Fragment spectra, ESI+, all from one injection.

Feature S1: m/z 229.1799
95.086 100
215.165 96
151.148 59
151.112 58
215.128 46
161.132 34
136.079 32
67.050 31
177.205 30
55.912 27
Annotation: The ion is C13H25O3+. It comes off at 1596 s.
Annotated peaks: m/z 95.086 C7H11+ | m/z 151.112 C10H15O+ (C3H10O2 lost) | m/z 151.148 C11H19+ (C2H6O3 lost) | m/z 161.132 C12H17+ (CH8O3 lost) | m/z 215.165 C12H23O3+ (CH2 lost)

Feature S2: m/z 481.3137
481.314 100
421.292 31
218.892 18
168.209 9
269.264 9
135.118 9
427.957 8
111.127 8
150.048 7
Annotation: Unknown. It comes off at 1615 s.

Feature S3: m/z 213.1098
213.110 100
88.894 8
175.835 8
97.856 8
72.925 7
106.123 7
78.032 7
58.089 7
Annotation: No confident match or formula. It comes off at 1615 s.

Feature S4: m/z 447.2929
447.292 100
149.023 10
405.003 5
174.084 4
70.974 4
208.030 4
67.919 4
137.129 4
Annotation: Unassigned. It comes off at 1651 s.

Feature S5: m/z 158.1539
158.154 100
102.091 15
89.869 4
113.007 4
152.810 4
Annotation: Likely formula C9H19NO ([M+H]+, ion C9H20NO+). It comes off at 1662 s.
Annotated peaks: m/z 102.091 C5H12NO+ (C4H8 lost) | m/z 158.154 C9H20NO+ (precursor)

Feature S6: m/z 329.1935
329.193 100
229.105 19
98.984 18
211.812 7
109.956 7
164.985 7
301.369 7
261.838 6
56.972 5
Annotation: No confident match or formula. It comes off at 1674 s.

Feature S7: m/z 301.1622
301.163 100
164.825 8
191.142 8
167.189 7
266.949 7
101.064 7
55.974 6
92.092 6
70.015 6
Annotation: No annotation. It comes off at 1682 s.

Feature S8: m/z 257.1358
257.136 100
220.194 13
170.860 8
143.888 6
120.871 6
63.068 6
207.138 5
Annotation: Unknown. It comes off at 1691 s.

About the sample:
Source given for the study: environmental samples
Sample metadata: extract: PPL solid-phase extraction; material: marine dissolved organic matter, PPL extract; method: laboratory 24
Study: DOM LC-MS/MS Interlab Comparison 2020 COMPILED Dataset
